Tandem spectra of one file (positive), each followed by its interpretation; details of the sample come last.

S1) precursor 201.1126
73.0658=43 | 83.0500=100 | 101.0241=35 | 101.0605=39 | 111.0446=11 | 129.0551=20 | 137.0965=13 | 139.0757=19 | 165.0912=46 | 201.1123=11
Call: The ion is C10H17O4+. Confidence 0.98. Retention time: 4.3 min.
Peak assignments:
73.0658 C4H9O+ (C6H8O3 lost)
83.0500 C5H7O+ (C5H10O3 lost)
101.0241 C4H5O3+ (C6H12O lost)
101.0605 C5H9O2+ (C5H8O2 lost)
111.0446 C6H7O2+ (C4H10O2 lost)
129.0551 C6H9O3+ (C4H8O lost)
137.0965 C9H13O+ (CH2O2 + H2O lost)
139.0757 C8H11O2+ (C2H6O2 lost)
165.0912 C10H13O2+ (2 H2O lost)
201.1123 precursor

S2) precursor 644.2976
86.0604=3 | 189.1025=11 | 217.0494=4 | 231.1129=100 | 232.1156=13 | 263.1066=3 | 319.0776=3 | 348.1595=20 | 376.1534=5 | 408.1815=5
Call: Not annotated. Retention time: 4.9 min.

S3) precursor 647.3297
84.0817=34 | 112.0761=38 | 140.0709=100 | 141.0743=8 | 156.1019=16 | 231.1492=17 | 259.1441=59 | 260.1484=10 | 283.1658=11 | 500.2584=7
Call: Unknown. Retention time: 4.9 min.

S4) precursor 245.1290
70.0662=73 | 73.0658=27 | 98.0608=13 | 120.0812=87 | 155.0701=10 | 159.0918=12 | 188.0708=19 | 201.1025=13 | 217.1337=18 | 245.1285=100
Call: Ion C14H17N2O2+, likely [M+H]+ of C14H16N2O2; structure open. Confidence 0.94. Retention time: 4.5 min.
Peak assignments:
70.0662 C4H8N+ (C10H9NO2 lost)
73.0658 C4H9O+ (C10H8N2O lost)
98.0608 C5H8NO+ (C9H9NO lost)
120.0812 C8H10N+ (C6H7NO2 lost)
159.0918 C10H11N2+ (C4H6O2 lost)
188.0708 C11H10NO2+ (C3H7N lost)
201.1025 C12H13N2O+ (C2H4O lost)
217.1337 C13H17N2O+ (CO lost)
245.1285 precursor
Possible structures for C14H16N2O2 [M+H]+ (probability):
cyclo(L-Phe-D-Pro), O=C1NC(Cc2ccccc2)C(=O)N2CCCC12: 24%
something else: 76%

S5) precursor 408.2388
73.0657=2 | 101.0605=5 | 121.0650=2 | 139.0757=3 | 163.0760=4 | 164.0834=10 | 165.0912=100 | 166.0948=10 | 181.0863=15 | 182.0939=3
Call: Ion C22H34NO6+, likely [M+NH4]+ of C22H30O6; structure open. Confidence 0.93. Retention time: 4.7 min.
Peak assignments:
101.0605 C5H9O2+
165.0912 C10H13O2+
181.0863 C10H13O3+

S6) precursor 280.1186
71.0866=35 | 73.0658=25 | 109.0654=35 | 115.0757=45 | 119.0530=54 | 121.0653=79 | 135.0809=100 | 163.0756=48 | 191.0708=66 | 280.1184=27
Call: The ion is C14H18NO5+. Confidence 0.96. Retention time: 4.7 min.
Peak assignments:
71.0866 C5H11+
73.0658 C4H9O+
109.0654 C7H9O+ (C7H9NO4 lost)
115.0757 C6H11O2+ (C8H7NO3 lost)
121.0653 C8H9O+ (C6H9NO4 lost)
135.0809 C9H11O+ (C5H7NO4 lost)
163.0756 C10H11O2+ (C4H7NO3 lost)
191.0708 C11H11O3+ (C3H7NO2 lost)
280.1184 precursor

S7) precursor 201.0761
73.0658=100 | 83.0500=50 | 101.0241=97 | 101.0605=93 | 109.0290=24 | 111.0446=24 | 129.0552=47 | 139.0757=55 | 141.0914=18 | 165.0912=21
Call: Best ion formula, uncertain: C9H13O5+. Confidence 0.82. Retention time: 4.4 min.
Peak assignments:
73.0658 C4H9O+ (C5H4O4 lost)
83.0500 C5H7O+ (C4H6O4 lost)
101.0241 C4H5O3+ (C5H8O2 lost)
101.0605 C5H9O2+ (C4H4O3 lost)
109.0290 C6H5O2+ (C3H8O3 lost)
111.0446 C6H7O2+ (C3H6O3 lost)
129.0552 C6H9O3+ (C3H4O2 lost)
139.0757 C8H11O2+ (CH2O3 lost)

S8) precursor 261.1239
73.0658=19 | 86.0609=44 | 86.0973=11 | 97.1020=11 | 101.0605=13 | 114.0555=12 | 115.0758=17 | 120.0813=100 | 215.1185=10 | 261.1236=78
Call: Ion C14H17N2O3+, likely [M+H]+ of C14H16N2O3; structure open. Likely class: Carboxylic acids and derivatives. Confidence 0.97. Retention time: 4.6 min.
Peak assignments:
73.0658 C4H9O+ (C10H8N2O2 lost)
86.0609 C4H8NO+ (C10H9NO2 lost)
86.0973 C5H12N+ (C9H5NO3 lost)
97.1020 C7H13+ (C7H4N2O3 lost)
101.0605 C5H9O2+ (C9H8N2O lost)
114.0555 C5H8NO2+ (C9H9NO lost)
115.0758 C6H11O2+ (C8H6N2O lost)
120.0813 C8H10N+ (C6H7NO3 lost)
215.1185 C13H15N2O+ (CH2O2 lost)
261.1236 precursor
Possible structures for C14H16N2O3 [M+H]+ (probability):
cyclo(Phe-4-Hyp), O=C1C(Cc2ccccc2)N=C(O)C2CC(O)CN12: 13%
cyclo(-L-Phe-D-6-Hyp), O=C1C(Cc2ccccc2)N=C(O)C2(O)CCCN12: 13%
something else: 74%

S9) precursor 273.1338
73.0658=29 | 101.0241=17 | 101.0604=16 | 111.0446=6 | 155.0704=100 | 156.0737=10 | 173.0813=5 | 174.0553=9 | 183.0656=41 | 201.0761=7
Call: Formula C13H20O6 ([M+H]+), rings plus double bonds: 4. No structure assigned. Retention time: 4.7 min.
Peak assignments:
73.0658 C4H9O+
101.0241 C4H5O3+ (C9H16O3 lost)
101.0604 C5H9O2+ (C8H12O4 lost)
111.0446 C6H7O2+ (C7H14O4 lost)
155.0704 C8H11O3+ (C5H10O3 lost)
173.0813 C8H13O4+ (C5H8O2 lost)
183.0656 C9H11O4+ (C4H10O2 lost)
201.0761 C9H13O5+ (C4H8O lost)

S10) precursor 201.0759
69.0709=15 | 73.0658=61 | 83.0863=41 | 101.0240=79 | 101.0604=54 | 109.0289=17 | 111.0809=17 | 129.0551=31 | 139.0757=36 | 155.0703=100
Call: Best ion formula, uncertain: C9H13O5+. Confidence 0.82. Retention time: 4.6 min.
Peak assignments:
69.0709 C5H9+ (C4H4O5 lost)
73.0658 C4H9O+ (C5H4O4 lost)
83.0863 C6H11+ (C3H2O5 lost)
101.0240 C4H5O3+ (C5H8O2 lost)
101.0604 C5H9O2+ (C4H4O3 lost)
109.0289 C6H5O2+ (C3H8O3 lost)
111.0809 C7H11O+ (C2H2O4 lost)
129.0551 C6H9O3+ (C3H4O2 lost)
139.0757 C8H11O2+ (CH2O3 lost)
155.0703 C8H11O3+ (CH2O2 lost)

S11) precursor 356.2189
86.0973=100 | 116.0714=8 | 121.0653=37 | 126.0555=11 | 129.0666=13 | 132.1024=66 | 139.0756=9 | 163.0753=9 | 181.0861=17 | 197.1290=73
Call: The ion is C17H30N3O5+. Confidence 1.00. Retention time: 4.3 min.
Peak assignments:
86.0973 C5H12N+
116.0714 C5H10NO2+
121.0653 C8H9O+
126.0555 C6H8NO2+
129.0666 C5H9N2O2+
132.1024 C6H14NO2+
139.0756 C8H11O2+
163.0753 C10H11O2+ (C7H19N3O3 lost)
181.0861 C10H13O3+ (C7H17N3O2 lost)
197.1290 C10H17N2O2+ (C7H13NO3 lost)

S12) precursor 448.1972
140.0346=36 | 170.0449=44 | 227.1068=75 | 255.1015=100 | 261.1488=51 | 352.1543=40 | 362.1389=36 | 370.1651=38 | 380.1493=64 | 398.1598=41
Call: Ion C23H30NO8+, likely [M+H]+ of C23H29NO8; structure open. Confidence 0.98. Retention time: 4.6 min.
Peak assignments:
140.0346 C6H6NO3+
170.0449 C7H8NO4+
227.1068 C15H15O2+
255.1015 C16H15O3+ (C7H15NO5 lost)
261.1488 C16H21O3+ (C7H9NO5 lost)
352.1543 C21H22NO4+ (C2H8O4 lost)
362.1389 C22H20NO4+ (CH10O4 lost)
370.1651 C21H24NO5+ (C2H6O3 lost)
380.1493 C22H22NO5+ (CH8O3 lost)
398.1598 C22H24NO6+ (CH6O2 lost)

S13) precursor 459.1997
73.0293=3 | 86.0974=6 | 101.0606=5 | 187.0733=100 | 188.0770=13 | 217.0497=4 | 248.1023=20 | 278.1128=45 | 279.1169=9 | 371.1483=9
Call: No annotation. Retention time: 4.5 min.

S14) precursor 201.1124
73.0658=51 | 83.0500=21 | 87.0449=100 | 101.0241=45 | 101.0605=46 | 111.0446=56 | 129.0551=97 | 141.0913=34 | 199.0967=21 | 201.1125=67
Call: The ion is C10H17O4+. Confidence 0.97. Retention time: 4.8 min.
Peak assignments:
73.0658 C4H9O+ (C6H8O3 lost)
83.0500 C5H7O+ (C5H10O3 lost)
87.0449 C4H7O2+ (C6H10O2 lost)
101.0241 C4H5O3+ (C6H12O lost)
101.0605 C5H9O2+ (C5H8O2 lost)
111.0446 C6H7O2+ (C4H10O2 lost)
129.0551 C6H9O3+ (C4H8O lost)
141.0913 C8H13O2+ (C2H4O2 lost)
201.1125 precursor
Possible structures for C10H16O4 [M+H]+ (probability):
1,6-dioxacyclododecane-7,12-dione, O=C1CCCCC(=O)OCCCCO1: 10%
something else: 90%

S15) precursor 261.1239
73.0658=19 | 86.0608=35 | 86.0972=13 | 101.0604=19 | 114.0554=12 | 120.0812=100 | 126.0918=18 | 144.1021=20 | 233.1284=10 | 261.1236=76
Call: Ion C14H17N2O3+, likely [M+H]+ of C14H16N2O3; structure open. Likely class: Carboxylic acids and derivatives. Confidence 0.96. Retention time: 4.4 min.
Peak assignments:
73.0658 C4H9O+ (C10H8N2O2 lost)
86.0608 C4H8NO+ (C10H9NO2 lost)
86.0972 C5H12N+ (C9H5NO3 lost)
101.0604 C5H9O2+ (C9H8N2O lost)
114.0554 C5H8NO2+ (C9H9NO lost)
120.0812 C8H10N+ (C6H7NO3 lost)
126.0918 C7H12NO+ (C7H5NO2 lost)
233.1284 C13H17N2O2+ (CO lost)
261.1236 precursor
Possible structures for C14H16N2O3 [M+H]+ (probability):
cyclo(Phe-4-Hyp), O=C1C(Cc2ccccc2)N=C(O)C2CC(O)CN12: 13%
cyclo(-L-Phe-D-6-Hyp), O=C1C(Cc2ccccc2)N=C(O)C2(O)CCCN12: 13%
something else: 74%

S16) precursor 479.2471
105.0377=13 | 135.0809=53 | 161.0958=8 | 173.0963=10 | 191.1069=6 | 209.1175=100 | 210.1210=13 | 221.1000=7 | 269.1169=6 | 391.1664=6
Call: No annotation. Retention time: 4.7 min.

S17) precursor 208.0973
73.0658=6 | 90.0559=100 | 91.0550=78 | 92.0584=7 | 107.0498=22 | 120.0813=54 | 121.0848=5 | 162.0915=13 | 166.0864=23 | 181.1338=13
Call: Best ion formula, uncertain: C11H14NO3+. Confidence 0.65. Retention time: 4.4 min.
Peak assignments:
73.0658 C4H9O+ (C7H5NO2 lost)
90.0559 C3H8NO2+ (C8H6O lost)
91.0550 C7H7+ (C4H7NO3 lost)
107.0498 C7H7O+ (C4H7NO2 lost)
120.0813 C8H10N+ (C3H4O3 lost)
162.0915 C10H12NO+ (CH2O2 lost)
166.0864 C9H12NO2+ (C2H2O lost)
Possible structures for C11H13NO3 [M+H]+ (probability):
phenylacetylalanine, CC(NC(=O)Cc1ccccc1)C(=O)O: 10%
something else: 90%

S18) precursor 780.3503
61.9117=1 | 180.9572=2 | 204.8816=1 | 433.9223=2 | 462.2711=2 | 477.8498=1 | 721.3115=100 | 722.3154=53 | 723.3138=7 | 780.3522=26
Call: No confident match or formula. Retention time: 4.6 min.

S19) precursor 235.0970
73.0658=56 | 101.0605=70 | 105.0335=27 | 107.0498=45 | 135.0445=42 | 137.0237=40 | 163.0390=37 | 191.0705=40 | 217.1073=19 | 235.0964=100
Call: The ion is C13H15O4+. Confidence 0.98. Retention time: 4.8 min.
Peak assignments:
73.0658 C4H9O+ (C9H6O3 lost)
101.0605 C5H9O2+ (C8H6O2 lost)
105.0335 C7H5O+ (C6H10O3 lost)
107.0498 C7H7O+ (C6H8O3 lost)
135.0445 C8H7O2+ (C5H8O2 lost)
137.0237 C7H5O3+ (C6H10O lost)
163.0390 C9H7O3+ (C4H8O lost)
191.0705 C11H11O3+ (C2H4O lost)
235.0964 precursor

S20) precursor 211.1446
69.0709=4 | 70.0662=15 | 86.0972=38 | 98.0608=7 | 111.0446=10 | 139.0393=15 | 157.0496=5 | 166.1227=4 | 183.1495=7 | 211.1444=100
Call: The ion is C11H19N2O2+. Likely class: Carboxylic acids and derivatives. Confidence 0.99. Retention time: 4.5 min.
Peak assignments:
69.0709 C5H9+ (C6H10N2O2 lost)
70.0662 C4H8N+ (C7H11NO2 lost)
86.0972 C5H12N+ (C6H7NO2 lost)
98.0608 C5H8NO+ (C6H11NO lost)
111.0446 C6H7O2+ (C5H12N2 lost)
166.1227 C10H16NO+ (CH3NO lost)
183.1495 C10H19N2O+ (CO lost)
211.1444 precursor
Possible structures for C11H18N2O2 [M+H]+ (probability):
Cyclo(proline-leucine), CC(C)CC1NC(=O)C2CCCN2C1=O: 20%
something else: 80%

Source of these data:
Species: Fusarium fujikuroi
Acquired on: Q Exactive
Run details: medium: low-nitrogen ICI medium (6 mM NH4NO3); treatment: unconditioned medium control; material: culture extract
Dataset: Fusarium
Accession: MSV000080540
